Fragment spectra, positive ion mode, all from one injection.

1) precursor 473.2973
247.129, int 7 C10H19N2O5+; 227.175, int 13 C12H23N2O2+; 199.180, int 31 C11H23N2O+; 86.096, int 100 C5H12N+; 72.081, int 4; 70.065, int 6 C4H8N+
Call: Composition C22H41N4O7+; not identified further. Eluted at 3.1 min.

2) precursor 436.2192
229.134, int 4; 223.108, int 14 C11H15N2O3+; 214.118, int 14 C9H16N3O3+; 186.124, int 100 C8H16N3O2+; 169.097, int 20 C8H13N2O2+; 141.102, int 15 C7H13N2O+; 127.087, int 10 C6H11N2O+; 120.081, int 42 C8H10N+; 88.039, int 3; 86.096, int 6 C5H12N+; 72.081, int 29 C4H10N+; 70.065, int 6 C4H8N+
Call: Likely formula C20H29N5O6 ([M+H]+, ion C20H30N5O6+). Likely class: Polypeptides. Eluted at 3.0 min.
Candidates for C20H29N5O6 [M+H]+, with the chance of each: CC(C)C(NC(=O)C(N)CC(N)=O)C(=O)NC(Cc1ccccc1)C(=O)NCC(=O)O (in silico) 21% | something else 79%

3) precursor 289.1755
289.176, int 11 C13H25N2O5+ (precursor); 272.149, int 37 C13H22NO5+; 254.139, int 18 C13H20NO4+; 188.128, int 3; 170.118, int 12 C9H16NO2+; 152.107, int 15 C9H14NO+; 135.080, int 3; 134.097, int 4; 124.112, int 27 C8H14N+; 120.080, int 9 C8H10N+; 120.066, int 39 C4H10NO3+; 109.101, int 5 C8H13+; 107.086, int 7 C8H11+; 102.055, int 22 C4H8NO2+; 97.101, int 5 C7H13+; 83.086, int 4; 79.054, int 6 C6H7+; 74.060, int 77 C3H8NO+; 74.024, int 3; 67.054, int 3; 56.050, int 100 C3H6N+; 55.055, int 4
Call: Likely formula C13H24N2O5 ([M+H]+, ion C13H25N2O5+). Likely class: Carboxylic acids and derivatives. Eluted at 3.3 min.

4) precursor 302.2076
189.123, int 11 C8H17N2O3+; 171.113, int 9; 143.118, int 36 C7H15N2O+; 132.102, int 9 C6H14NO2+; 86.096, int 100 C5H12N+; 70.065, int 5 C4H8N+; 69.070, int 4 C5H9+
Call: Level 3: related to the [M+H]+ ion of Leucylvaline, CC(C)CC(N)C(=O)NC(C(=O)O)C(C)C, with +C3H5NO (+71.0371 Da). So [M+H]+ of C14H27N3O4. Treat the relationship as a lead only. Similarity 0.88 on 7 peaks. Eluted at 3.1 min.

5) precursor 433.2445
263.139, int 5 C14H19N2O3+; 261.159, int 8 C15H21N2O2+; 245.128, int 46 C14H17N2O2+; 233.165, int 19 C14H21N2O+; 218.137, int 5; 217.133, int 98 C13H17N2O+; 189.123, int 6 C8H17N2O3+; 120.081, int 13 C8H10N+; 86.096, int 34 C5H12N+; 72.081, int 5 C4H10N+; 70.065, int 100 C4H8N+
Call: Likely formula C22H32N4O5 ([M+H]+, ion C22H33N4O5+). Likely class: Polypeptides. Eluted at 3.2 min.

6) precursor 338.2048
338.205, int 100 C15H29N3NaO4+ (precursor); 226.124, int 4; 225.121, int 99 C9H18N2NaO3+; 224.176, int 5 C12H22N3O+; 181.134, int 3; 164.068, int 8 C7H11NNaO2+; 154.084, int 26 C6H13NNaO2+; 112.037, int 4 C3H7NNaO2+; 86.097, int 4 C5H12N+; 70.065, int 5 C4H8N+
Call: Likely formula C15H29N3O4 ([M+Na]+, ion C15H29N3NaO4+). Eluted at 3.2 min.

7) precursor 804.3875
487.193, int 11; 470.165, int 15; 430.171, int 8; 414.198, int 15; 413.145, int 8; 386.203, int 17; 302.113, int 33 C15H16N3O4+; 301.114, int 53; 299.171, int 36; 285.086, int 22 C15H13N2O4+; 282.145, int 11 C13H20N3O4+; 244.092, int 19 C7H12N6O4+•; 186.087, int 21 C7H12N3O3+; 171.113, int 8 C8H15N2O2+; 170.060, int 10 C11H8NO+; 159.092, int 100 C10H11N2+; 130.065, int 16 C9H8N+; 101.071, int 32 C4H9N2O+; 86.096, int 50 C5H12N+; 84.044, int 15 C4H6NO+; 72.081, int 36 C4H10N+; 70.065, int 13 C4H8N+
Call: Likely formula C36H53N9O12 ([M+H]+, ion C36H54N9O12+). Likely class: Polypeptides. Eluted at 3.2 min.

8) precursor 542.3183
344.182, int 11 C15H26N3O6+; 326.171, int 3; 314.171, int 3; 309.144, int 6 C15H21N2O5+; 267.134, int 5 C13H19N2O4+; 230.158, int 5; 229.155, int 100 C11H21N2O3+; 227.175, int 3; 217.118, int 8 C9H17N2O4+; 213.087, int 17 C9H13N2O4+; 199.144, int 11 C10H19N2O2+; 185.092, int 24 C8H13N2O3+; 183.149, int 4; 171.149, int 24 C9H19N2O+; 132.102, int 4 C6H14NO2+; 86.096, int 13 C5H12N+; 72.081, int 37 C4H10N+; 70.065, int 53 C4H8N+
Call: Likely formula C25H43N5O8 ([M+H]+, ion C25H44N5O8+). Eluted at 3.3 min.

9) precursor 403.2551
215.139, int 24 C10H19N2O3+; 197.129, int 20 C10H17N2O2+; 189.123, int 20 C8H17N2O3+; 187.144, int 44 C9H19N2O2+; 142.123, int 11 C8H16NO+; 86.096, int 100 C5H12N+; 70.065, int 6 C4H8N+
Call: Likely formula C18H34N4O6 ([M+H]+, ion C18H35N4O6+). Eluted at 3.0 min.

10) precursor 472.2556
302.171, int 17 C13H24N3O5+; 241.097, int 3; 230.129, int 6 C13H16N3O+; 216.142, int 3; 215.139, int 100 C10H19N2O3+; 213.102, int 3; 171.076, int 11 C7H11N2O3+; 169.134, int 3; 158.096, int 5 C11H12N+; 130.065, int 8 C9H8N+; 86.096, int 7 C5H12N+; 86.060, int 12 C4H8NO+; 70.065, int 53 C4H8N+
Call: Likely formula C24H33N5O5 ([M+H]+, ion C24H34N5O5+). Likely class: Polypeptides. Eluted at 3.3 min.
Candidates for C24H33N5O5 [M+H]+, with the chance of each: CC(NC(=O)C(N)Cc1c[nH]c2ccccc12)C(=O)N1CCCC1C(=O)NC(C(=O)O)C(C)C (in silico) 15% | CC(N)C(=O)NC(Cc1c[nH]c2ccccc12)C(=O)N1CCCC1C(=O)NC(C(=O)O)C(C)C (in silico) 3% | something else 82%

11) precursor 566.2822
288.118, int 27 C11H18N3O6+; 277.118, int 39 C14H17N2O4+; 272.160, int 8 C12H22N3O4+; 270.109, int 8 C11H16N3O5+; 254.150, int 42 C12H20N3O3+; 231.113, int 10 C13H15N2O2+; 215.139, int 31 C10H19N2O3+; 197.128, int 22 C10H17N2O2+; 187.144, int 52 C9H19N2O2+; 187.071, int 57 C7H11N2O4+; 169.134, int 10 C9H17N2O+; 166.086, int 51 C9H12NO2+; 159.076, int 68 C6H11N2O3+; 152.107, int 10 C9H14NO+; 142.123, int 21 C8H16NO+; 141.066, int 17 C6H9N2O2+; 120.081, int 38 C8H10N+; 102.055, int 20 C4H8NO2+; 86.096, int 100 C5H12N+; 74.060, int 8 C3H8NO+; 72.081, int 9 C4H10N+; 70.065, int 23 C4H8N+
Call: Likely formula C26H39N5O9 ([M+H]+, ion C26H40N5O9+). Eluted at 3.1 min.

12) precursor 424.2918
424.292, int 9 C21H38N5O4+ (precursor); 353.218, int 37 C17H29N4O4+; 326.226, int 6; 325.223, int 54 C16H29N4O3+; 309.228, int 45 C16H29N4O2+; 308.196, int 13 C16H26N3O3+; 265.118, int 13 C13H17N2O4+; 255.153, int 6; 254.150, int 100 C12H20N3O3+; 243.133, int 5 C11H19N2O4+; 238.155, int 5 C12H20N3O2+; 236.139, int 7 C12H18N3O2+; 226.155, int 9 C11H20N3O2+; 210.160, int 24 C11H20N3O+; 209.128, int 6 C11H17N2O2+; 197.129, int 10 C10H17N2O2+; 181.134, int 13 C10H17N2O+; 136.076, int 36 C8H10NO+; 86.096, int 10 C5H12N+; 84.081, int 14 C5H10N+; 72.081, int 10 C4H10N+; 70.065, int 29 C4H8N+
Call: Best ion formula, uncertain: C21H38N5O4+. Eluted at 3.0 min.

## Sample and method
Study organism: Mammalia
Instrument: Q Exactive
Study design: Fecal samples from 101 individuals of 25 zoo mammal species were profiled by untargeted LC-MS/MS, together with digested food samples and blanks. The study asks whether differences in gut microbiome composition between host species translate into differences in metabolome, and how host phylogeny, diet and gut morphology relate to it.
Method: LC-MS/MS, Q Exactive, DDA
Extract: 50% methanol
Material: in vitro digested food
Dataset: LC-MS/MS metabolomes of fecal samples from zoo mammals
Keywords: Feces
MassIVE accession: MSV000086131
